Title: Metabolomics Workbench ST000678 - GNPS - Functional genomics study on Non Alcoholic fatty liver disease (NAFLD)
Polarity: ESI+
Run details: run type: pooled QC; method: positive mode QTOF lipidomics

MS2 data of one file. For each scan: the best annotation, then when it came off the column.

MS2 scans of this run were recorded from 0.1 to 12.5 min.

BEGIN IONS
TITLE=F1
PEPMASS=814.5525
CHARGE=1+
339.289 100 C21H39O3+
361.273 81 C23H37O3+
797.534 48 C44H78O10P+ (loss of NH3)
756.550 27 C42H79NO8P+ (loss of C2H2O2)
779.519 16 C44H76O9P+ (loss of H2O + NH3)
184.074 10 C5H15NO4P+
363.289 6 C23H39O3+
337.271 4 C21H37O3+
629.557 4
796.591 4
625.525 4
755.526 3
389.305 3
311.262 3
673.504 2
END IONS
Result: Ion formula C44H81NO10P+; adduct and structure open. Likely class: Glycerophospholipids. (p = 0.99). RT 5.4 min.

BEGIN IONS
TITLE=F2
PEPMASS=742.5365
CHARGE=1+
601.516 100 C39H69O4+ (loss of C2H8NO4P)
742.536 43 C41H77NO8P+ (precursor)
313.273 12 C19H37O3+
341.304 3
END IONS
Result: Ion formula C41H77NO8P+; adduct and structure open. (p = 1.00). RT 6.8 min.

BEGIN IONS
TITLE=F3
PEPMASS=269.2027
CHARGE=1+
226.146 100 C15H18N2+•
269.202 77 C18H25N2+ (precursor)
211.123 75 C14H15N2+ (loss of C4H10)
251.196 11
183.091 9 C12H11N2+ (loss of C6H14)
169.087 7
135.103 4
184.098 4
251.210 3
168.076 3
191.186 3
212.113 3
254.183 3
109.105 2
144.161 2
END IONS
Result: C18H25N2+; most likely C18H24N2 as [M+H]+. No structure assigned. (p = 0.95). RT 1.1 min.
Ranked candidates for C18H24N2 [M+H]+: 4-N-phenyl-1-N,4-N-di(propan-2-yl)benzene-1,4-diamine, CC(C)Nc1ccc(N(c2ccccc2)C(C)C)cc1: 0.22 | N-propan-2-yl-4-[4-(propan-2-ylamino)phenyl]aniline, CC(C)Nc1ccc(-c2ccc(NC(C)C)cc2)cc1: 0.03 | none of these: 0.75

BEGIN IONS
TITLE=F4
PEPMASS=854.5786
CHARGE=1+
577.515 100 C37H69O4+
837.563 21
796.582 12
184.074 11
365.301 9
794.518 5 C40H77NO12P+ (loss of C3H8O)
375.285 5
377.307 4
353.307 4
794.482 4
836.639 4
671.493 4
387.287 3
796.539 3
573.488 3
795.518 3
819.549 3
649.520 2
END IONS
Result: [M+NH4]+ of PI 34:1, C43H81O13P (rule-based lipid annotation). RT 5.9 min.

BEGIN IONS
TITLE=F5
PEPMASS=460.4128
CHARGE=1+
425.378 100 C30H49O+ (loss of H2O + NH3)
407.367 72 C30H47+ (loss of 2 H2O + NH3)
460.414 69 C30H54NO2+ (precursor)
177.164 21 C13H21+
175.149 13 C13H19+
121.102 12
149.133 12 C11H17+
135.115 12
147.115 12
189.161 12
285.254 12
163.150 11
191.178 10 C14H23+
415.218 9
119.085 9 C9H11+
215.178 9 C16H23+
203.176 9
161.134 9
END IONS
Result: C30H54NO2+; most likely C30H50O2 as [M+NH4]+. No structure assigned. Likely class: Prenol lipids. (p = 0.94). RT 3.5 min.
Ranked candidates for C30H50O2 [M+NH4]+: diepoxysqualene, CC(=CCCC=C(C)CCC=C(C)CCC1OC1(C)C)CCC=C(C)CCC1OC1(C)C: 0.21 | CC(=CCCC=C(C)CCC1OC1(C)C)CCC=C(C)CCC=C(C)CCC1OC1(C)C: 0.04 | Lup-20(29)-ene-2alpha,3beta-diol, C=C(C)C1CCC2(C)CCC3(C)C(CCC4C5(C)CC(O)C(O)C(C)(C)C5CCC43C)C12: 0.03 | none of these: 0.72

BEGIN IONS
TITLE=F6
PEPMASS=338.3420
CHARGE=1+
338.342 100 C22H44NO+ (precursor)
321.316 25 C22H41O+ (loss of NH3)
303.305 14 C22H39+ (loss of H2O + NH3)
97.102 4 C7H13+
83.086 4 C6H11+
135.116 4 C10H15+
69.071 4
149.132 3 C11H17+ (loss of C11H27NO)
121.101 2 C9H13+
95.086 2 C7H11+
163.147 2
57.072 2
81.071 2
111.118 2
55.057 2
240.230 2 C15H30NO+ (loss of C7H14)
109.101 2 C8H13+
114.091 2 C6H12NO+
END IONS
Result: Ion formula C22H44NO+; adduct and structure open. Likely class: Fatty Acyls. (p = 1.00). RT 4.5 min.

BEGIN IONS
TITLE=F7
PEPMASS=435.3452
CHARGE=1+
399.324 100 C27H43O2+ (loss of 2 H2O)
417.334 82 C27H45O3+ (loss of H2O)
59.063 31
353.321 26 C26H41+ (loss of CH6O4)
371.333 23 C26H43O+ (loss of CH2O2 + H2O)
381.311 16
381.326 10
418.343 9
400.326 9
245.232 6
247.245 5
377.136 5
145.103 5
363.309 4
193.192 4
173.132 4
363.301 4
241.190 4
END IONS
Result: C27H47O4+; most likely C27H46O4 as [M+H]+. No structure assigned. (p = 0.94). RT 2.2 min.
Ranked candidates for C27H46O4 [M+H]+: CC(C)CCCC(C)C1CCC2C(CC(=O)O)C(C3(C)CCC(O)CC3=O)CCC12C: 0.24 | CC(C)CCCC(C)C1CCC2C3CC(=O)OC(C)(CCCCC(=O)O)C3CCC12C: 0.13 | CC(C)CCCC(C)C1CCC2C3CC(O)C4(O)CC(O)CC(=O)C4(C)C3CCC12C: 0.04 | CC(C)CCCC(C)C1CCC2C3C(O)C(=O)C4CC(O)CCC4(C)C3(O)CCC12C: 0.03 | CC(C)CCCC(C)C1CCC2C3C(=O)C(O)C4(O)CC(O)CCC4(C)C3CCC12C: 0.03 | none of these: 0.53

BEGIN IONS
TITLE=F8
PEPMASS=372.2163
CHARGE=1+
159.116 100 C12H15+
133.064 53 C9H9O+
283.263 52
372.218 39 C22H30NO4+ (precursor)
355.191 34 C22H27O4+ (loss of NH3)
309.186 19 C21H25O2+ (loss of CH5NO2)
205.122 16 C13H17O2+ (loss of C9H13NO2)
355.109 12
144.094 7
119.085 5 C9H11+
129.069 4 C10H9+
355.247 3
157.102 2
59.067 2
END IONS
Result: Ion formula C22H30NO4+; adduct and structure open. (p = 0.93). RT 1.6 min.

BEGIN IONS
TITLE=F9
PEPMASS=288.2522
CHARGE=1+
288.253 100 C16H34NO3+ (precursor)
191.179 19 C14H23+ (loss of C2H11NO3)
106.086 17 C4H12NO2+ (loss of C12H22O)
135.117 15 C10H15+ (loss of C6H19NO3)
227.198 15
253.217 12 C16H29O2+ (loss of H2O + NH3)
153.127 12 C10H17O+ (loss of C6H17NO2)
271.170 9
88.077 8 C4H10NO+
95.086 7 C7H11+ (loss of C9H23NO3)
271.226 6 C16H31O3+ (loss of NH3)
209.188 5
109.102 5 C8H13+ (loss of C8H21NO3)
184.205 5 C12H26N+ (loss of C4H8O3)
242.188 4
270.243 4 C16H32NO2+ (loss of H2O)
107.086 3 C8H11+ (loss of C8H23NO3)
217.192 3
END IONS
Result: Ion formula C16H34NO3+; adduct and structure open. Likely class: Fatty Acyls. (p = 1.00). RT 0.9 min.

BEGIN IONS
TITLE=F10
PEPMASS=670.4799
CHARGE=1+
670.477 100 C37H69NO7P+ (precursor)
363.288 34 C23H39O3+
308.199 14
529.462 9 C35H61O3+ (loss of C2H8NO4P)
486.294 4
349.271 3 C22H37O3+
271.240 2 C20H31+
223.207 1 C15H27O+
205.195 1
652.465 1
335.260 1
322.212 1
382.239 1
289.254 1
668.350 1
135.117 1
END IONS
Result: C37H69NO7P+; most likely C37H68NO7P as [M+H]+. No structure assigned. Likely class: Glycerophospholipids. (p = 0.97). RT 5.8 min.

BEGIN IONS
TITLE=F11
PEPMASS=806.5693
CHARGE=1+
806.565 100 C46H81NO8P+ (precursor)
665.548 60
763.458 7
651.537 5 C43H71O4+ (loss of C3H10NO4P)
748.592 4
184.072 3 C5H15NO4P+
343.194 2
END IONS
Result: Level 4: C46H81NO8P+. RT 6.9 min.

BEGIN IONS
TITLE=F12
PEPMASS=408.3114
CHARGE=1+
149.023 100 C8H5O3+
391.284 33 C24H39O4+ (loss of NH3)
167.033 19 C8H7O4+
279.159 14 C16H23O4+ (loss of C8H19N)
261.149 5
113.133 4 C8H17+
71.087 4
57.073 2
END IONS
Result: C24H42NO4+; most likely C24H38O4 as [M+NH4]+. No structure assigned. (p = 0.96). RT 4.1 min.
Ranked candidates for C24H38O4 [M+NH4]+: Bis(2-ethylhexyl) terephthalate, CCCCC(CC)COC(=O)c1ccc(C(=O)OCC(CC)CCCC)cc1: 0.30 | bis(2-ethylhexyl) benzene-1,3-dicarboxylate, CCCCC(CC)COC(=O)c1cccc(C(=O)OCC(CC)CCCC)c1: 0.05 | none of these: 0.65

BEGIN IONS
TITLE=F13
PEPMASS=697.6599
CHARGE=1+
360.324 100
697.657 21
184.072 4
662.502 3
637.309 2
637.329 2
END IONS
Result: Ion formula C44H86N2NaO2+; adduct and structure open. (p = 0.94). RT 4.5 min.

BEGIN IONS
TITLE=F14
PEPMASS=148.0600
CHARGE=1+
84.045 100 C4H6NO+ (loss of CH2O2 + H2O)
148.060 57 C5H10NO4+ (precursor)
130.049 46 C5H8NO3+ (loss of H2O)
102.055 21 C4H8NO2+ (loss of CH2O2)
56.052 15
85.029 3
85.086 3
131.089 2
END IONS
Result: C5H9NO4, seen as [M+H]+; assigned to glutamic acid, NC(CCC(=O)O)C(=O)O. Likely class: Carboxylic acids and derivatives. (p = 0.93). RT 0.5 min.
Ranked candidates for C5H9NO4 [M+H]+: glutamic acid, NC(CCC(=O)O)C(=O)O: 0.93 | none of these: 0.07

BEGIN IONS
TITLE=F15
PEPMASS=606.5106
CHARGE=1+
606.516 100
571.466 35
337.273 34 C21H37O3+
311.259 30 C19H35O3+
589.484 21 C37H65O5+ (loss of NH3)
283.228 18 C17H31O3+
339.290 16 C21H39O3+
309.242 14 C19H33O3+
285.242 10 C17H33O3+
335.259 9 C21H35O3+
363.289 4 C23H39O3+
243.209 2 C18H27+
261.226 2
289.251 2 C20H33O+
361.282 2
121.101 2 C9H13+
307.229 2
239.152 1
END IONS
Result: DG 34:4, C37H64O5, [M+NH4]+; diacylglycerol by its class-specific fragments. Only the total of carbons and double bonds is known. RT 6.9 min.

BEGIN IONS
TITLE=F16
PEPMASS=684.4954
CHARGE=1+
684.496 100 C38H71NO7P+ (precursor)
363.288 40 C23H39O3+
322.216 15 C22H28NO+
543.472 13
265.272 6
486.300 4 C25H45NO6P+ (loss of C13H26O)
264.262 4
271.245 3
504.502 3
349.276 3
237.219 2 C16H29O+
224.239 2
543.496 2
322.241 2
378.244 1
121.101 1
666.483 1
135.120 1
END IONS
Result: C38H71NO7P+; most likely C38H70NO7P as [M+H]+. No structure assigned. Likely class: Glycerophospholipids. (p = 0.96). RT 6.2 min.

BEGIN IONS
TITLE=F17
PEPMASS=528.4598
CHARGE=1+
493.424 100 C31H57O4+ (loss of H2O + NH3)
257.210 44 C15H29O3+
311.254 31
528.461 29 C31H62NO5+ (precursor)
285.241 15 C17H33O3+
511.434 11 C31H59O5+ (loss of NH3)
255.197 7 C15H27O3+
283.225 7 C17H31O3+
339.291 6 C21H39O3+ (loss of C10H23NO2)
313.273 6 C19H37O3+
229.180 4 C13H25O3+
285.269 2
END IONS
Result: C31H62NO5+; most likely C31H58O5 as [M+NH4]+. No structure assigned. Likely class: Glycerolipids. (p = 0.99). RT 6.3 min.

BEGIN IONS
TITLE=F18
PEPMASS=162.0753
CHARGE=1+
162.077 100 C6H12NO4+ (precursor)
84.045 96 C4H6NO+ (loss of C2H6O3)
116.071 55 C5H10NO2+ (loss of CH2O2)
130.050 40 C5H8NO3+ (loss of CH4O)
56.053 27
145.051 16
102.091 15
120.967 15
98.059 7
144.064 6
102.053 4
59.075 3
95.014 3
58.067 3
107.073 2
END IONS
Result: [M+H]+, C6H11NO4, COC(=O)CCC(N)C(=O)O, Glutamic acid gamma methyl ester [level 2] Stereochemistry is not determined. RT 0.5 min.

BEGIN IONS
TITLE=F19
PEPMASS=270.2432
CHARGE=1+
228.197 100 C13H26NO2+ (loss of C3H6)
270.244 85 C16H32NO2+ (precursor)
175.147 48 C13H19+ (loss of C3H13NO2)
211.166 29
95.086 24 C7H11+ (loss of C9H21NO2)
193.159 23 C13H21O+ (loss of C3H11NO)
81.072 12
67.056 11
109.099 11
133.101 9 C10H13+ (loss of C6H19NO2)
99.080 9 C6H11O+ (loss of C10H21NO)
111.083 9
83.091 8
137.096 8 C9H13O+ (loss of C7H19NO)
55.055 7 C4H7+
151.145 6
69.070 4 C5H9+
97.064 4
END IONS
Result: Ion formula C16H32NO2+; adduct and structure open. (p = 0.98). RT 3.0 min.

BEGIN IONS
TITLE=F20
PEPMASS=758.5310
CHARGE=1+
758.532 100 C41H77NO9P+ (precursor)
617.517 23 C39H69O5+ (loss of C2H8NO4P)
599.499 14
740.531 6
311.255 3
184.071 2
363.286 2
573.491 1
329.270 1 C19H37O4+
698.434 1
339.287 1
271.248 1
289.252 1
END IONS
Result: Ion formula C41H77NO9P+; adduct and structure open. Likely class: Glycerophospholipids. (p = 0.90). RT 4.9 min.

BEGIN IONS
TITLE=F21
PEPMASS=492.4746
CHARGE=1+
492.475 100 C32H62NO2+ (precursor)
236.236 52 C16H30N+
264.268 17 C18H34N+
224.237 6 C15H30N+
474.473 6
254.246 5 C16H32NO+
282.279 3 C18H36NO+
462.473 3
462.453 2
252.267 1
END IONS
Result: Ion formula C32H62NO2+; adduct and structure open. (p = 1.00). RT 6.2 min.

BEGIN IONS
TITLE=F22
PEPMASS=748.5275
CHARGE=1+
184.073 100 C5H15NO4P+
185.076 42
186.077 18
746.182 6
125.000 4
END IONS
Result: Ion formula C43H75NO7P+; adduct and structure open. Likely class: Glycerophospholipids. (p = 0.92). RT 6.3 min.

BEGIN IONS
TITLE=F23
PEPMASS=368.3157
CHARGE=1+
368.318 100 C22H42NO3+ (precursor)
333.279 90 C22H37O2+ (loss of H2O + NH3)
350.304 58 C22H40NO2+ (loss of H2O)
351.290 16 C22H39O3+ (loss of NH3)
88.113 15 C5H14N+
228.196 12 C13H26NO2+ (loss of C9H16O)
211.173 11
305.283 9 C21H37O+ (loss of CH5NO2)
226.182 8
238.151 8
267.166 7
89.116 7
212.165 7 C12H22NO2+ (loss of C10H20O)
141.124 6
194.156 6
175.145 6
309.276 6 C20H37O2+ (loss of C2H5NO)
193.160 5 C13H21O+ (loss of C9H21NO2)
END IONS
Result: C22H42NO3+; most likely C22H41NO3 as [M+H]+. No structure assigned. (p = 0.89). RT 1.6 min.

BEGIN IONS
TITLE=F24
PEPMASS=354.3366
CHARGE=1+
354.337 100 C22H44NO2+ (precursor)
336.326 28 C22H42NO+ (loss of H2O)
337.311 27 C22H41O2+ (loss of NH3)
319.298 20 C22H39O+ (loss of H2O + NH3)
301.289 10 C22H37+ (loss of 2 H2O + NH3)
228.196 8 C13H26NO2+ (loss of C9H18)
212.198 6
95.085 6 C7H11+
211.166 4
69.072 4
195.175 3 C13H23O+ (loss of C9H21NO)
83.087 3
97.103 3
149.133 3 C11H17+
135.118 3 C10H15+
207.172 3
137.132 3 C10H17+
223.210 3
END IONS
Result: C22H44NO2+; most likely C22H43NO2 as [M+H]+. No structure assigned. (p = 0.72). RT 2.5 min.

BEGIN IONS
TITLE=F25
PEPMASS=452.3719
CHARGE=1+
417.335 100 C27H45O3+ (loss of H2O + NH3)
399.326 46 C27H43O2+ (loss of 2 H2O + NH3)
435.345 41 C27H47O4+ (loss of NH3)
381.316 20 C27H41O+ (loss of H9NO3)
452.375 20 C27H50NO4+ (precursor)
353.320 9 C26H41+ (loss of CH9NO4)
371.329 6 C26H43O+ (loss of CH7NO3)
305.247 5 C20H33O2+ (loss of C7H17NO2)
435.154 5
247.242 4
339.303 3
357.316 3
363.304 3
333.283 2
END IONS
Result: C27H50NO4+; most likely C27H46O4 as [M+NH4]+. No structure assigned. (p = 0.82). RT 2.1 min.
Ranked candidates for C27H46O4 [M+NH4]+: CC(C)CCCC(C)C1CCC2C(CC(=O)O)C(C3(C)CCC(O)CC3=O)CCC12C: 0.20 | CC(C)CCCC(C)C1CCC2C3OC(=O)CC4C(O)C(O)CCC4(C)C3CCC12C: 0.15 | CC(C)CCCC(C)C1CCC2C3CC(=O)OC(C)(CCCCC(=O)O)C3CCC12C: 0.08 | CC(C)CCCC(C)C1CCC2C3CC(=O)C4(O)CC(O)C(O)CC4(C)C3CCC12C: 0.04 | none of these: 0.53

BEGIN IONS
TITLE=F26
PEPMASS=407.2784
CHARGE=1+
149.023 100 C8H5O3+
279.160 25 C16H23O4+ (loss of C8H16O)
167.032 17
389.270 14 C24H37O4+ (loss of H2O)
325.216 7 C22H29O2+ (loss of C2H10O3)
129.102 5
69.069 3
301.140 3
113.130 2
END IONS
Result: C24H39O5+; most likely C24H38O5 as [M+H]+. No structure assigned. Likely class: Benzene and substituted derivatives. (p = 0.99). RT 2.0 min.

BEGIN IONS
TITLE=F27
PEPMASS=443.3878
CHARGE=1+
443.388 100 C30H51O2+ (precursor)
425.374 30 C30H49O+ (loss of H2O)
407.361 10
339.310 10
149.131 8 C11H17+
323.223 7
366.338 5
425.400 5
215.177 5
147.116 5 C11H15+
191.181 5
133.106 5
109.099 5
283.242 5 C21H31+ (loss of C9H20O2)
203.180 4 C15H23+
135.116 4 C10H15+
119.086 4 C9H11+
81.070 4 C6H9+
END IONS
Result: Ion formula C30H51O2+; adduct and structure open. (p = 1.00). RT 4.0 min.

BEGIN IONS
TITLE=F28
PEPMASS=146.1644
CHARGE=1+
146.166 100 C7H20N3+ (precursor)
72.082 66 C4H10N+ (piece *CCCCN)
129.137 30
112.112 29
84.081 17
104.994 8
58.067 8
75.092 4 C3H11N2+ (loss of C4H9N)
91.054 3
END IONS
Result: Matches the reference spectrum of spermidine. Formula C7H19N3, ion [M+H]+, structure NCCCCNCCCN. Class: Organonitrogen compounds. RT 1.2 min.
